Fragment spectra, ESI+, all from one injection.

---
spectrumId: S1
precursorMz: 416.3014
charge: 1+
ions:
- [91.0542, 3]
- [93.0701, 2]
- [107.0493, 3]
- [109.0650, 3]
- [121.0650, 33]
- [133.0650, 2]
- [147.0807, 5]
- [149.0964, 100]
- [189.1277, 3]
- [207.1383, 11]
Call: Tentative composition C22H42NO6+. Eluted at 339 s.
Peaks:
  m/z 121.0650 C8H9O+
  m/z 147.0807 C10H11O+
  m/z 149.0964 C10H13O+
  m/z 207.1383 C13H19O2+

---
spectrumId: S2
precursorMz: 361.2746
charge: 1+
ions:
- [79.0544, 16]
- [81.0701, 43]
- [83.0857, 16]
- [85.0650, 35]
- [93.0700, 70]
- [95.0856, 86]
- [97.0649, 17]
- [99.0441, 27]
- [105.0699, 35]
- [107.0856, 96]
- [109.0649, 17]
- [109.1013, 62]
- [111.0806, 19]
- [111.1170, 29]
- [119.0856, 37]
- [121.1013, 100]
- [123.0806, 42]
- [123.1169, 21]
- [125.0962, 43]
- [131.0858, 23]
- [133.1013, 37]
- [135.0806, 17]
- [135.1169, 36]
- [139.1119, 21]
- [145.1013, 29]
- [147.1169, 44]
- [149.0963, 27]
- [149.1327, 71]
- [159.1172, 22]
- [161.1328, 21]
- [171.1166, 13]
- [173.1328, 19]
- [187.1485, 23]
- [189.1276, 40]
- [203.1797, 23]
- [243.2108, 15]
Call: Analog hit: FA 18:4 ethyl ester | [M+H]+ | delta +56.0262 | +C3H4O. (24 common, 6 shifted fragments) That gives C23H36O3 ([M+H]+). The link is tentative. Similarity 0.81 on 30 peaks. Eluted at 323 s.
Peaks:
  m/z 79.0544 C6H7+
  m/z 81.0701 C6H9+
  m/z 83.0857 C6H11+
  m/z 85.0650 C5H9O+
  m/z 93.0700 C7H9+
  m/z 95.0856 C7H11+
  m/z 97.0649 C6H9O+
  m/z 105.0699 C8H9+
  m/z 107.0856 C8H11+
  m/z 109.1013 C8H13+
  m/z 111.0806 C7H11O+
  m/z 119.0856 C9H11+
  m/z 121.1013 C9H13+
  m/z 123.0806 C8H11O+
  m/z 123.1169 C9H15+
  m/z 131.0858 C10H11+
  m/z 133.1013 C10H13+
  m/z 135.0806 C9H11O+
  m/z 135.1169 C10H15+
  m/z 139.1119 C9H15O+
  m/z 145.1013 C11H13+
  m/z 147.1169 C11H15+
  m/z 149.0963 C10H13O+
  m/z 149.1327 C11H17+
  m/z 159.1172 C12H15+
  m/z 161.1328 C12H17+
  m/z 171.1166 C13H15+
  m/z 173.1328 C13H17+
  m/z 189.1276 C13H17O+

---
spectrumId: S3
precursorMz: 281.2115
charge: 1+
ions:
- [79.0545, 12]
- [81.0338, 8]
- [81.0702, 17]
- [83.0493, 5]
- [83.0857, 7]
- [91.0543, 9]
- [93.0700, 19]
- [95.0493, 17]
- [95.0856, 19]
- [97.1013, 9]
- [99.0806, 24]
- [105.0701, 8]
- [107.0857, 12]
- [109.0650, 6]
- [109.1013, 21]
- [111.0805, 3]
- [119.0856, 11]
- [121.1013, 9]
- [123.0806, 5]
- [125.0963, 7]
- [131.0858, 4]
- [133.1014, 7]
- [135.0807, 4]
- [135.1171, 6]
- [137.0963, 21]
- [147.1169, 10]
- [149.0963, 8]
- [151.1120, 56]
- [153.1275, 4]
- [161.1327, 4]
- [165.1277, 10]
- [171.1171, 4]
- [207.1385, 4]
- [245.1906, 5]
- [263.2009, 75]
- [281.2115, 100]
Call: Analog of FA 18:2;O; mass difference -16.0313, -CH4. (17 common, 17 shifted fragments) That gives C17H28O3 ([M+H]+). Treat the relationship as a lead only. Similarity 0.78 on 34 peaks. Eluted at 317 s.
Peaks:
  m/z 79.0545 C6H7+
  m/z 81.0702 C6H9+
  m/z 83.0493 C5H7O+
  m/z 83.0857 C6H11+
  m/z 91.0543 C7H7+
  m/z 93.0700 C7H9+
  m/z 95.0493 C6H7O+
  m/z 95.0856 C7H11+
  m/z 97.1013 C7H13+
  m/z 99.0806 C6H11O+
  m/z 105.0701 C8H9+
  m/z 107.0857 C8H11+
  m/z 109.1013 C8H13+
  m/z 111.0805 C7H11O+
  m/z 119.0856 C9H11+
  m/z 121.1013 C9H13+
  m/z 123.0806 C8H11O+
  m/z 131.0858 C10H11+
  m/z 133.1014 C10H13+
  m/z 135.0807 C9H11O+
  m/z 135.1171 C10H15+
  m/z 137.0963 C9H13O+
  m/z 147.1169 C11H15+
  m/z 149.0963 C10H13O+
  m/z 151.1120 C10H15O+
  m/z 153.1275 C10H17O+
  m/z 161.1327 C12H17+
  m/z 165.1277 C11H17O+
  m/z 207.1385 C13H19O2+ (loss of C4H10O)
  m/z 245.1906 C17H25O+ (loss of 2 H2O)
  m/z 263.2009 C17H27O2+ (loss of H2O)
  m/z 281.2115 C17H29O3+ precursor

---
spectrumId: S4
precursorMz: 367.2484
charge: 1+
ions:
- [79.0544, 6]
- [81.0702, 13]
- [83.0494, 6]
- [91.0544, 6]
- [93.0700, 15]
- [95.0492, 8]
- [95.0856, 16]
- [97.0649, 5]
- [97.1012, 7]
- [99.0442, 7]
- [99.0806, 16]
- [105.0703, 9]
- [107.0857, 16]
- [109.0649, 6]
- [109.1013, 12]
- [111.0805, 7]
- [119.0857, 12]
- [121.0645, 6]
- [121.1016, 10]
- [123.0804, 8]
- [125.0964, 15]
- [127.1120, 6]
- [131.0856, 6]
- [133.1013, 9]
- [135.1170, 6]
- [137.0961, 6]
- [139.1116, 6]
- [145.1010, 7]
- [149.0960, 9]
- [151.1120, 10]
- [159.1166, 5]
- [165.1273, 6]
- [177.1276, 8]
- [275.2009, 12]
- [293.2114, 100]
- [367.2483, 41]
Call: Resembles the [M+H-H2O]+ spectrum of FA 18:2;O3 (m/z 311.2217); the precursor differs by +C3H4O. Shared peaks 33, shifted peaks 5. That gives C21H35O5+. The formula is firmer than the structure. Eluted at 320 s.
Peaks:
  m/z 79.0544 C6H7+
  m/z 81.0702 C6H9+
  m/z 83.0494 C5H7O+
  m/z 91.0544 C7H7+
  m/z 93.0700 C7H9+
  m/z 95.0492 C6H7O+
  m/z 95.0856 C7H11+
  m/z 97.0649 C6H9O+
  m/z 97.1012 C7H13+
  m/z 105.0703 C8H9+
  m/z 107.0857 C8H11+
  m/z 109.0649 C7H9O+
  m/z 109.1013 C8H13+
  m/z 111.0805 C7H11O+
  m/z 119.0857 C9H11+
  m/z 121.1016 C9H13+
  m/z 123.0804 C8H11O+
  m/z 131.0856 C10H11+
  m/z 133.1013 C10H13+
  m/z 135.1170 C10H15+
  m/z 137.0961 C9H13O+
  m/z 139.1116 C9H15O+
  m/z 145.1010 C11H13+
  m/z 149.0960 C10H13O+
  m/z 151.1120 C10H15O+
  m/z 159.1166 C12H15+
  m/z 165.1273 C11H17O+
  m/z 177.1276 C12H17O+
  m/z 275.2009 C18H27O2+ (loss of C3H8O3)
  m/z 293.2114 C18H29O3+ (loss of C3H6O2)
  m/z 367.2483 C21H35O5+ precursor

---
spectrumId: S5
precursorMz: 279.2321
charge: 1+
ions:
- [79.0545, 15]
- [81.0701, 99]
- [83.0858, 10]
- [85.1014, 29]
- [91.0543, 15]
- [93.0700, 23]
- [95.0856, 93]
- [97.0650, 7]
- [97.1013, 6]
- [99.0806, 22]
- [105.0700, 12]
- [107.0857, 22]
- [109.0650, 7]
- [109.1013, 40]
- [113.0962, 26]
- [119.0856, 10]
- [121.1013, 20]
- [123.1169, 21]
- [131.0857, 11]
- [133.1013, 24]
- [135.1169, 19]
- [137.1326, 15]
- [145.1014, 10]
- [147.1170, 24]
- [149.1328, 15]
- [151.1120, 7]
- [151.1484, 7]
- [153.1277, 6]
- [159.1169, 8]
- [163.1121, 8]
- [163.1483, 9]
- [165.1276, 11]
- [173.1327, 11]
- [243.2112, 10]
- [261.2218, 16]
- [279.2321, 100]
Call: The ion is C18H31O2+. Eluted at 312 s.
Peaks:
  m/z 79.0545 C6H7+
  m/z 81.0701 C6H9+
  m/z 83.0858 C6H11+
  m/z 85.1014 C6H13+
  m/z 91.0543 C7H7+
  m/z 93.0700 C7H9+
  m/z 95.0856 C7H11+
  m/z 97.0650 C6H9O+
  m/z 97.1013 C7H13+
  m/z 99.0806 C6H11O+
  m/z 105.0700 C8H9+
  m/z 107.0857 C8H11+
  m/z 109.0650 C7H9O+
  m/z 109.1013 C8H13+
  m/z 113.0962 C7H13O+
  m/z 119.0856 C9H11+
  m/z 121.1013 C9H13+
  m/z 123.1169 C9H15+
  m/z 131.0857 C10H11+
  m/z 133.1013 C10H13+
  m/z 135.1169 C10H15+
  m/z 137.1326 C10H17+
  m/z 145.1014 C11H13+
  m/z 147.1170 C11H15+
  m/z 149.1328 C11H17+
  m/z 151.1120 C10H15O+
  m/z 151.1484 C11H19+
  m/z 153.1277 C10H17O+
  m/z 163.1121 C11H15O+
  m/z 163.1483 C12H19+
  m/z 165.1276 C11H17O+
  m/z 243.2112 C18H27+ (loss of 2 H2O)
  m/z 261.2218 C18H29O+ (loss of H2O)
  m/z 279.2321 C18H31O2+ precursor

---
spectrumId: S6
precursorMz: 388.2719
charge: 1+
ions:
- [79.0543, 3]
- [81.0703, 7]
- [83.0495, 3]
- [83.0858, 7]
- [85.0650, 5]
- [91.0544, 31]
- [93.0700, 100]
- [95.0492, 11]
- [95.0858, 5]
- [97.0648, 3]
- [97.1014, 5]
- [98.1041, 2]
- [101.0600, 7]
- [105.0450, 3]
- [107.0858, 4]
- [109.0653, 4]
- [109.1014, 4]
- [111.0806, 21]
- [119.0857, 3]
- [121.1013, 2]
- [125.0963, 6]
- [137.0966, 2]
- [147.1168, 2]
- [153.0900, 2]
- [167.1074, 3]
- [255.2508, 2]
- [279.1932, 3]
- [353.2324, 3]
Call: The ion is C20H38NO6+. Eluted at 308 s.
Peaks:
  m/z 81.0703 C6H9+
  m/z 83.0858 C6H11+
  m/z 85.0650 C5H9O+
  m/z 91.0544 C7H7+
  m/z 93.0700 C7H9+
  m/z 95.0492 C6H7O+
  m/z 95.0858 C7H11+
  m/z 97.1014 C7H13+
  m/z 101.0600 C5H9O2+
  m/z 107.0858 C8H11+
  m/z 111.0806 C7H11O+

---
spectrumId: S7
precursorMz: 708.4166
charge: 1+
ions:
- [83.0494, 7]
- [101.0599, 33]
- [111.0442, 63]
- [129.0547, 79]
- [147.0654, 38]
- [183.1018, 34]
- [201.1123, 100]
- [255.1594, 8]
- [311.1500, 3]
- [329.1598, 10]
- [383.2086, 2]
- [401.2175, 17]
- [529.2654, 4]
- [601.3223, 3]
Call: Ion C34H62NO14+, likely [M+NH4]+ of C34H58O14; structure open. Eluted at 310 s.
Peaks:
  m/z 83.0494 C5H7O+
  m/z 101.0599 C5H9O2+
  m/z 111.0442 C6H7O2+
  m/z 129.0547 C6H9O3+
  m/z 147.0654 C6H11O4+
  m/z 183.1018 C10H15O3+
  m/z 201.1123 C10H17O4+
  m/z 255.1594 C14H23O4+
  m/z 329.1598 C16H25O7+
  m/z 401.2175 C20H33O8+
Candidates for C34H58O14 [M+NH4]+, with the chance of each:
  14% O=C(CCCCC(=O)OCCCCOC(=O)CCCCC(=O)OCCCCOC(=O)CCCCC(=O)OCCCCO)OCCCCO (in silico)
  86% something else

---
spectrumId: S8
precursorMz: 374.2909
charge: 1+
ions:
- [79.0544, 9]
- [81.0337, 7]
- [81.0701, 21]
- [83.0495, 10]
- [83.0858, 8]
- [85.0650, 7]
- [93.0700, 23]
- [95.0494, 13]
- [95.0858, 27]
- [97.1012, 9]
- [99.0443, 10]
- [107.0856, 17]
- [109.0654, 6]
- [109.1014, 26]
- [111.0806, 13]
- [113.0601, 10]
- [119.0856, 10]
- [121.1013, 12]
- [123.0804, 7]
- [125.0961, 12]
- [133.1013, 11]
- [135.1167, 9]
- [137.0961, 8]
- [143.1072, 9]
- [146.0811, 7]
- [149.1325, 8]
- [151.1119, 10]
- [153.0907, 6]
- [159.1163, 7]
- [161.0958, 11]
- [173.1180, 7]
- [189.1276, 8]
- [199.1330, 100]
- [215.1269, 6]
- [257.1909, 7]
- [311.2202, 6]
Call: Tentative composition C20H40NO5+. Eluted at 316 s.
Peaks:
  m/z 79.0544 C6H7+
  m/z 81.0337 C5H5O+
  m/z 81.0701 C6H9+
  m/z 83.0495 C5H7O+
  m/z 83.0858 C6H11+
  m/z 85.0650 C5H9O+
  m/z 93.0700 C7H9+
  m/z 95.0494 C6H7O+
  m/z 95.0858 C7H11+
  m/z 97.1012 C7H13+
  m/z 99.0443 C5H7O2+
  m/z 107.0856 C8H11+
  m/z 109.0654 C7H9O+
  m/z 109.1014 C8H13+
  m/z 111.0806 C7H11O+
  m/z 113.0601 C6H9O2+
  m/z 119.0856 C9H11+
  m/z 121.1013 C9H13+
  m/z 123.0804 C8H11O+
  m/z 133.1013 C10H13+
  m/z 135.1167 C10H15+
  m/z 137.0961 C9H13O+
  m/z 143.1072 C8H15O2+
  m/z 149.1325 C11H17+
  m/z 151.1119 C10H15O+
  m/z 153.0907 C9H13O2+
  m/z 159.1163 C12H15+
  m/z 161.0958 C11H13O+
  m/z 173.1180 C9H17O3+
  m/z 189.1276 C13H17O+
  m/z 199.1330 C11H19O3+
  m/z 257.1909 C18H25O+

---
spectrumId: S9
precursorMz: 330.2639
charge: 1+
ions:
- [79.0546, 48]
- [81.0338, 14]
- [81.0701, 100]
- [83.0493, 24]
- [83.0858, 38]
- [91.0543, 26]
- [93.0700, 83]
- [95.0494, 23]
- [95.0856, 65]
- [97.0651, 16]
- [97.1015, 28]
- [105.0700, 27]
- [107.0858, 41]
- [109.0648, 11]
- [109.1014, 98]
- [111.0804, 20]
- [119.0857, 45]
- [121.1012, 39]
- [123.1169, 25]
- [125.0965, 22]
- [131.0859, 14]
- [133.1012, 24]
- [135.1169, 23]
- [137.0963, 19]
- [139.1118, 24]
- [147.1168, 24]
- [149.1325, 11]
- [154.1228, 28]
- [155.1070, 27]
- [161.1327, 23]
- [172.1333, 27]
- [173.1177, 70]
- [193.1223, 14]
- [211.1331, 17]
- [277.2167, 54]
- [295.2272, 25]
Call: The ion is C18H36NO4+. Eluted at 313 s.
Peaks:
  m/z 79.0546 C6H7+
  m/z 81.0338 C5H5O+
  m/z 81.0701 C6H9+
  m/z 83.0493 C5H7O+
  m/z 83.0858 C6H11+
  m/z 91.0543 C7H7+
  m/z 93.0700 C7H9+
  m/z 95.0494 C6H7O+
  m/z 95.0856 C7H11+
  m/z 97.0651 C6H9O+
  m/z 97.1015 C7H13+
  m/z 105.0700 C8H9+
  m/z 107.0858 C8H11+
  m/z 109.0648 C7H9O+
  m/z 109.1014 C8H13+
  m/z 111.0804 C7H11O+
  m/z 119.0857 C9H11+
  m/z 121.1012 C9H13+
  m/z 123.1169 C9H15+
  m/z 131.0859 C10H11+
  m/z 133.1012 C10H13+
  m/z 135.1169 C10H15+
  m/z 137.0963 C9H13O+
  m/z 139.1118 C9H15O+
  m/z 147.1168 C11H15+
  m/z 149.1325 C11H17+
  m/z 154.1228 C9H16NO+
  m/z 155.1070 C9H15O2+
  m/z 161.1327 C12H17+
  m/z 172.1333 C9H18NO2+
  m/z 173.1177 C9H17O3+
  m/z 277.2167 C18H29O2+ (loss of 2 H2O + NH3)
  m/z 295.2272 C18H31O3+ (loss of H2O + NH3)

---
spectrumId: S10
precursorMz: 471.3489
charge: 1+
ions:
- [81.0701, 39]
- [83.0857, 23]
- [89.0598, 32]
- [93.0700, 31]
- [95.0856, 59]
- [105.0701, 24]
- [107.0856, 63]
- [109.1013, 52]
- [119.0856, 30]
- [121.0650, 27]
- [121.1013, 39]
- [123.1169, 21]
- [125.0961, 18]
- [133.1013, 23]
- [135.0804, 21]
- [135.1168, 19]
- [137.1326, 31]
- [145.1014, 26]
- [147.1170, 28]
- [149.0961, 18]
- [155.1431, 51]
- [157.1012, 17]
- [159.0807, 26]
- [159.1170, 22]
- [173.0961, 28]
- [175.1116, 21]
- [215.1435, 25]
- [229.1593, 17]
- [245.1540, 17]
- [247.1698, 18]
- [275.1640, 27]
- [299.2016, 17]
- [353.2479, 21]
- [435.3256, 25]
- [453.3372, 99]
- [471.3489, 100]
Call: The ion is C30H47O4+. Eluted at 331 s.
Peaks:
  m/z 81.0701 C6H9+
  m/z 83.0857 C6H11+
  m/z 93.0700 C7H9+
  m/z 95.0856 C7H11+
  m/z 105.0701 C8H9+
  m/z 107.0856 C8H11+
  m/z 109.1013 C8H13+
  m/z 119.0856 C9H11+
  m/z 121.0650 C8H9O+
  m/z 121.1013 C9H13+
  m/z 123.1169 C9H15+
  m/z 133.1013 C10H13+
  m/z 135.0804 C9H11O+
  m/z 135.1168 C10H15+
  m/z 137.1326 C10H17+
  m/z 145.1014 C11H13+
  m/z 147.1170 C11H15+
  m/z 149.0961 C10H13O+
  m/z 155.1431 C10H19O+
  m/z 157.1012 C12H13+
  m/z 159.0807 C11H11O+
  m/z 159.1170 C12H15+
  m/z 173.0961 C12H13O+
  m/z 175.1116 C12H15O+
  m/z 215.1435 C15H19O+
  m/z 229.1593 C16H21O+
  m/z 245.1540 C16H21O2+
  m/z 247.1698 C16H23O2+
  m/z 275.1640 C17H23O3+
  m/z 299.2016 C20H27O2+
  m/z 353.2479 C24H33O2+
  m/z 435.3256 C30H43O2+ (loss of 2 H2O)
  m/z 453.3372 C30H45O3+ (loss of H2O)
  m/z 471.3489 C30H47O4+ precursor

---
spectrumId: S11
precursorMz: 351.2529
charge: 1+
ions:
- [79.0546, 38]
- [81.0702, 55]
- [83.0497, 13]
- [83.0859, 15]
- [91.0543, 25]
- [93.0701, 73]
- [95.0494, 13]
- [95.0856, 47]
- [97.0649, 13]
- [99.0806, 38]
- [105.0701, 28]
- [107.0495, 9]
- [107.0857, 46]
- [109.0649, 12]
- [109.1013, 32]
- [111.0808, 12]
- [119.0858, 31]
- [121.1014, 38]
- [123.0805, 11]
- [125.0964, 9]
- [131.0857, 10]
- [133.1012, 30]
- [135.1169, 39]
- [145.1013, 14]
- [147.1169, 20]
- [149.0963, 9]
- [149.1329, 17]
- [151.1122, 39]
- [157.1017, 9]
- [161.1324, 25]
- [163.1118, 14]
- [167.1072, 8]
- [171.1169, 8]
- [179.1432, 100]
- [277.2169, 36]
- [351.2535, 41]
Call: Level 3: related to FA 18:3;O, with +C3H4O (+56.0262 Da). 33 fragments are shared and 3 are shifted. That gives C21H34O4 ([M+H]+). The scaffold is a hypothesis. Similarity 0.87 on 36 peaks. Eluted at 339 s.
Peaks:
  m/z 79.0546 C6H7+
  m/z 81.0702 C6H9+
  m/z 83.0497 C5H7O+
  m/z 83.0859 C6H11+
  m/z 91.0543 C7H7+
  m/z 93.0701 C7H9+
  m/z 95.0494 C6H7O+
  m/z 95.0856 C7H11+
  m/z 97.0649 C6H9O+
  m/z 99.0806 C6H11O+
  m/z 105.0701 C8H9+
  m/z 107.0495 C7H7O+
  m/z 107.0857 C8H11+
  m/z 109.0649 C7H9O+
  m/z 109.1013 C8H13+
  m/z 111.0808 C7H11O+
  m/z 119.0858 C9H11+
  m/z 121.1014 C9H13+
  m/z 123.0805 C8H11O+
  m/z 131.0857 C10H11+
  m/z 133.1012 C10H13+
  m/z 135.1169 C10H15+
  m/z 145.1013 C11H13+
  m/z 147.1169 C11H15+
  m/z 149.0963 C10H13O+
  m/z 149.1329 C11H17+
  m/z 151.1122 C10H15O+
  m/z 161.1324 C12H17+
  m/z 163.1118 C11H15O+
  m/z 179.1432 C12H19O+
  m/z 277.2169 C18H29O2+ (loss of C3H6O2)
  m/z 351.2535 C21H35O4+ precursor

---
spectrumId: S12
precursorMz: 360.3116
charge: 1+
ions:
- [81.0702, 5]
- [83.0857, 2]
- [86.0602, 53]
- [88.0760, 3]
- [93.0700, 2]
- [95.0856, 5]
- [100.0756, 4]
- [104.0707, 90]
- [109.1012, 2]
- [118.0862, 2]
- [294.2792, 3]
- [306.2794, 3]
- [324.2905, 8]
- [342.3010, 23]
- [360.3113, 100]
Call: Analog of 3-hydroxytetradecanoyl GABA (CCCCCCCCCCCC(O)CC(=O)NCCCC(=O)O); mass difference +30.0470, +C2H6. 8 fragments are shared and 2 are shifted. That gives C20H41NO4 ([M+H]+). Treat the relationship as a lead only. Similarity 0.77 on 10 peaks. Eluted at 311 s.
Peaks:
  m/z 81.0702 C6H9+
  m/z 83.0857 C6H11+
  m/z 86.0602 C4H8NO+
  m/z 93.0700 C7H9+
  m/z 95.0856 C7H11+
  m/z 104.0707 C4H10NO2+
  m/z 109.1012 C8H13+
  m/z 324.2905 C20H38NO2+ (loss of 2 H2O)
  m/z 342.3010 C20H40NO3+ (loss of H2O)
  m/z 360.3113 C20H42NO4+ precursor

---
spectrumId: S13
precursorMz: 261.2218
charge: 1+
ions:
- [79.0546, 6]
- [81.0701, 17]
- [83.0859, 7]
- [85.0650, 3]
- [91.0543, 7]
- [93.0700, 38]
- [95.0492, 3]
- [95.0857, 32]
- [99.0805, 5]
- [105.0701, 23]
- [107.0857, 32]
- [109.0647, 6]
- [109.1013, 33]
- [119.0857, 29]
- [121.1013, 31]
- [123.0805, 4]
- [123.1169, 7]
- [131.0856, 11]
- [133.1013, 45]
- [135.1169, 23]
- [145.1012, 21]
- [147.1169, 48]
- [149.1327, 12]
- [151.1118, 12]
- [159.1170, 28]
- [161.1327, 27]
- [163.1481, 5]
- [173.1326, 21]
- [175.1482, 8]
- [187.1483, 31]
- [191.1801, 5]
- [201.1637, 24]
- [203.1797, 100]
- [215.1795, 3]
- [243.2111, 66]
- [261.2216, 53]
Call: The ion is C18H29O+. Eluted at 329 s.
Peaks:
  m/z 79.0546 C6H7+
  m/z 81.0701 C6H9+
  m/z 83.0859 C6H11+
  m/z 91.0543 C7H7+
  m/z 93.0700 C7H9+
  m/z 95.0857 C7H11+
  m/z 99.0805 C6H11O+
  m/z 105.0701 C8H9+
  m/z 107.0857 C8H11+
  m/z 109.0647 C7H9O+
  m/z 109.1013 C8H13+
  m/z 119.0857 C9H11+
  m/z 121.1013 C9H13+
  m/z 123.1169 C9H15+
  m/z 131.0856 C10H11+
  m/z 133.1013 C10H13+
  m/z 135.1169 C10H15+
  m/z 145.1012 C11H13+
  m/z 147.1169 C11H15+
  m/z 149.1327 C11H17+
  m/z 151.1118 C10H15O+
  m/z 159.1170 C12H15+
  m/z 161.1327 C12H17+
  m/z 163.1481 C12H19+ (loss of C6H10O)
  m/z 173.1326 C13H17+ (loss of C5H12O)
  m/z 175.1482 C13H19+ (loss of C5H10O)
  m/z 187.1483 C14H19+ (loss of C4H10O)
  m/z 191.1801 C14H23+ (loss of C4H6O)
  m/z 201.1637 C15H21+ (loss of C3H8O)
  m/z 203.1797 C15H23+ (loss of C3H6O)
  m/z 243.2111 C18H27+ (loss of H2O)
  m/z 261.2216 C18H29O+ precursor

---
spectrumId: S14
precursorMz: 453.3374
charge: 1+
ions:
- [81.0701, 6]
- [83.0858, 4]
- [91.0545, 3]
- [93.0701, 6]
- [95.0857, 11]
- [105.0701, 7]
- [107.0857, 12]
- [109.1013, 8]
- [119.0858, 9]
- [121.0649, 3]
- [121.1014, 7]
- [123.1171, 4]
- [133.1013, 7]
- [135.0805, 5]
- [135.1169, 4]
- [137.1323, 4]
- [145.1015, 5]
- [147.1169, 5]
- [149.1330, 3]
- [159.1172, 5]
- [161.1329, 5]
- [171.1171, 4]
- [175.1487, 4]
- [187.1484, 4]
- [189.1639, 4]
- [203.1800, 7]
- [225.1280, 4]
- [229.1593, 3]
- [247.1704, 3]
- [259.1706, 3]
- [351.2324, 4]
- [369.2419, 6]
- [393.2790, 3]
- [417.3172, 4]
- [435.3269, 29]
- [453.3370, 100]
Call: The ion is C30H45O3+. Eluted at 337 s.
Peaks:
  m/z 81.0701 C6H9+
  m/z 83.0858 C6H11+
  m/z 91.0545 C7H7+
  m/z 93.0701 C7H9+
  m/z 95.0857 C7H11+
  m/z 105.0701 C8H9+
  m/z 107.0857 C8H11+
  m/z 109.1013 C8H13+
  m/z 119.0858 C9H11+
  m/z 121.0649 C8H9O+
  m/z 121.1014 C9H13+
  m/z 123.1171 C9H15+
  m/z 133.1013 C10H13+
  m/z 135.0805 C9H11O+
  m/z 135.1169 C10H15+
  m/z 137.1323 C10H17+
  m/z 145.1015 C11H13+
  m/z 147.1169 C11H15+
  m/z 149.1330 C11H17+
  m/z 159.1172 C12H15+
  m/z 161.1329 C12H17+
  m/z 171.1171 C13H15+
  m/z 175.1487 C13H19+
  m/z 187.1484 C14H19+
  m/z 189.1639 C14H21+
  m/z 203.1800 C15H23+
  m/z 225.1280 C16H17O+
  m/z 229.1593 C16H21O+
  m/z 247.1704 C16H23O2+
  m/z 259.1706 C17H23O2+
  m/z 351.2324 C24H31O2+
  m/z 369.2419 C24H33O3+ (loss of C6H12)
  m/z 393.2790 C27H37O2+ (loss of C3H8O)
  m/z 417.3172 C30H41O+ (loss of 2 H2O)
  m/z 435.3269 C30H43O2+ (loss of H2O)
  m/z 453.3370 C30H45O3+ precursor

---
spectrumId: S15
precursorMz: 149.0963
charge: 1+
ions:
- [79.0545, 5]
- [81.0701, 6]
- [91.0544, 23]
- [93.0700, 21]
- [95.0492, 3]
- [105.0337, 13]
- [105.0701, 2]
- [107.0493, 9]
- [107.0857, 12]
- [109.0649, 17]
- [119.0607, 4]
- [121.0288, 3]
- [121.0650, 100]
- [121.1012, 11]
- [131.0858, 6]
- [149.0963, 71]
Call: The ion is C10H13O+. Eluted at 320 s.
Peaks:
  m/z 79.0545 C6H7+ (loss of C4H6O)
  m/z 81.0701 C6H9+ (loss of C4H4O)
  m/z 91.0544 C7H7+ (loss of C3H6O)
  m/z 93.0700 C7H9+ (loss of C3H4O)
  m/z 105.0337 C7H5O+ (loss of C3H8)
  m/z 107.0493 C7H7O+ (loss of C3H6)
  m/z 107.0857 C8H11+ (loss of C2H2O)
  m/z 109.0649 C7H9O+ (loss of C3H4)
  m/z 121.0650 C8H9O+ (loss of C2H4)
  m/z 121.1012 C9H13+ (loss of CO)
  m/z 131.0858 C10H11+ (loss of H2O)
  m/z 149.0963 C10H13O+ precursor

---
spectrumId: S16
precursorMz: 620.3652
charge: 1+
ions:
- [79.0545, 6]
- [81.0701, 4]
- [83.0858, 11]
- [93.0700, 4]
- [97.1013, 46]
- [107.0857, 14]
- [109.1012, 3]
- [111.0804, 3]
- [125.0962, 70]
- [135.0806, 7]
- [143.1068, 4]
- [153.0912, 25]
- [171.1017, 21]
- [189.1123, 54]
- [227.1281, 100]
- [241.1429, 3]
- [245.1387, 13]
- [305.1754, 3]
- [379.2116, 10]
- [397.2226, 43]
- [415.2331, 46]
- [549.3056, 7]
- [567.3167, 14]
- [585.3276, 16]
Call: Tentative composition C30H54NO12+. Eluted at 313 s.
Peaks:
  m/z 79.0545 C6H7+
  m/z 81.0701 C6H9+
  m/z 83.0858 C6H11+
  m/z 97.1013 C7H13+
  m/z 107.0857 C8H11+
  m/z 135.0806 C9H11O+
  m/z 143.1068 C8H15O2+
  m/z 153.0912 C9H13O2+
  m/z 171.1017 C9H15O3+
  m/z 189.1123 C9H17O4+
  m/z 227.1281 C12H19O4+
  m/z 245.1387 C12H21O5+
  m/z 397.2226 C21H33O7+
  m/z 415.2331 C21H35O8+
  m/z 549.3056 C30H45O9+ (loss of H9NO3)
  m/z 567.3167 C30H47O10+ (loss of 2 H2O + NH3)
  m/z 585.3276 C30H49O11+ (loss of H2O + NH3)

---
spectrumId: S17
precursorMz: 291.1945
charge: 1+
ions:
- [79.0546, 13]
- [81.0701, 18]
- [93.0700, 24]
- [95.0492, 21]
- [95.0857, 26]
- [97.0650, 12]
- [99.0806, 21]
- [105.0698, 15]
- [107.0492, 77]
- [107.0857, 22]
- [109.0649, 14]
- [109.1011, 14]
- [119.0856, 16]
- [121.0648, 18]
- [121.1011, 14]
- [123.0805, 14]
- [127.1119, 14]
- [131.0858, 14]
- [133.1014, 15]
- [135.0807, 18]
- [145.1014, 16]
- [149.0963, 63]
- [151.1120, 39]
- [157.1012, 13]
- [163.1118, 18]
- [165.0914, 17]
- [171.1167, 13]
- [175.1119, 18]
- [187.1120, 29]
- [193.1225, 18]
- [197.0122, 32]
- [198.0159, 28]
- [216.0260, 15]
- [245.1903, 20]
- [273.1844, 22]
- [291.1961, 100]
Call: The ion is C18H27O3+. Eluted at 326 s.
Peaks:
  m/z 79.0546 C6H7+
  m/z 81.0701 C6H9+
  m/z 93.0700 C7H9+
  m/z 95.0492 C6H7O+
  m/z 95.0857 C7H11+
  m/z 97.0650 C6H9O+
  m/z 99.0806 C6H11O+
  m/z 105.0698 C8H9+
  m/z 107.0492 C7H7O+
  m/z 107.0857 C8H11+
  m/z 109.0649 C7H9O+
  m/z 109.1011 C8H13+
  m/z 119.0856 C9H11+
  m/z 121.0648 C8H9O+
  m/z 121.1011 C9H13+
  m/z 123.0805 C8H11O+
  m/z 127.1119 C8H15O+
  m/z 131.0858 C10H11+
  m/z 133.1014 C10H13+
  m/z 135.0807 C9H11O+
  m/z 145.1014 C11H13+
  m/z 149.0963 C10H13O+
  m/z 151.1120 C10H15O+
  m/z 157.1012 C12H13+
  m/z 163.1118 C11H15O+
  m/z 165.0914 C10H13O2+
  m/z 171.1167 C13H15+
  m/z 175.1119 C12H15O+
  m/z 187.1120 C13H15O+
  m/z 193.1225 C12H17O2+ (loss of C6H10O)
  m/z 245.1903 C17H25O+ (loss of CH2O2)
  m/z 273.1844 C18H25O2+ (loss of H2O)
  m/z 291.1961 C18H27O3+ precursor

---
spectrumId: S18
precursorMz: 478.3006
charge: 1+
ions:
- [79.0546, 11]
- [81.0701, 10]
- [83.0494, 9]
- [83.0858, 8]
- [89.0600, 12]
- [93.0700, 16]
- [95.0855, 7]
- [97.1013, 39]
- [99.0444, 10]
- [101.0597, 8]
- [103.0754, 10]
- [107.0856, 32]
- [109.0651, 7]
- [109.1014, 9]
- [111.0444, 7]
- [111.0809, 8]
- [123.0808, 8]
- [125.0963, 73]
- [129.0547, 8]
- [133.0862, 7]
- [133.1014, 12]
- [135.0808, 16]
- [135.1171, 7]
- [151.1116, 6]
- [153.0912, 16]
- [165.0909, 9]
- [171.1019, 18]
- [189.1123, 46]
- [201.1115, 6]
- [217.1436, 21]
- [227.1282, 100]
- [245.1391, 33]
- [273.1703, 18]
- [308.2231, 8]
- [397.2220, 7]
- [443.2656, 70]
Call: Ion C23H44NO9+, likely [M+NH4]+ of C23H40O9; structure open. Likely class: Glycerolipids. Eluted at 315 s.
Peaks:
  m/z 79.0546 C6H7+
  m/z 81.0701 C6H9+
  m/z 83.0494 C5H7O+
  m/z 83.0858 C6H11+
  m/z 89.0600 C4H9O2+
  m/z 93.0700 C7H9+
  m/z 95.0855 C7H11+
  m/z 97.1013 C7H13+
  m/z 99.0444 C5H7O2+
  m/z 101.0597 C5H9O2+
  m/z 103.0754 C5H11O2+
  m/z 107.0856 C8H11+
  m/z 109.0651 C7H9O+
  m/z 109.1014 C8H13+
  m/z 111.0444 C6H7O2+
  m/z 111.0809 C7H11O+
  m/z 123.0808 C8H11O+
  m/z 129.0547 C6H9O3+
  m/z 133.0862 C6H13O3+
  m/z 133.1014 C10H13+
  m/z 135.0808 C9H11O+
  m/z 135.1171 C10H15+
  m/z 151.1116 C10H15O+
  m/z 153.0912 C9H13O2+
  m/z 165.0909 C10H13O2+
  m/z 171.1019 C9H15O3+
  m/z 189.1123 C9H17O4+
  m/z 201.1115 C10H17O4+
  m/z 217.1436 C11H21O4+
  m/z 227.1282 C12H19O4+
  m/z 245.1391 C12H21O5+
  m/z 273.1703 C14H25O5+
  m/z 397.2220 C21H33O7+ (loss of C2H11NO2)
  m/z 443.2656 C23H39O8+ (loss of H2O + NH3)
Candidates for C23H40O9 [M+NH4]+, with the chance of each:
  8% CCOC(=O)CCCCCCCC(=O)OCC(O)COC(=O)CCCCCCCC(=O)O (in silico)
  6% CCOC(=O)CCCCCCCC(=O)OCC(CO)OC(=O)CCCCCCCC(=O)O (in silico)
  3% CCOC(=O)CCCCCCCC(=O)OC(CO)COC(=O)CCCCCCCC(=O)O (in silico)
  83% something else

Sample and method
Species named by the depositors: Homo sapiens
MS platform: Q Exactive
Preparation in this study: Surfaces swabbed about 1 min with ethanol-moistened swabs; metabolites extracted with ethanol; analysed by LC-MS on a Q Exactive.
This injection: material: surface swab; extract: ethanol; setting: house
Project: Homechem LCMS data
Accession: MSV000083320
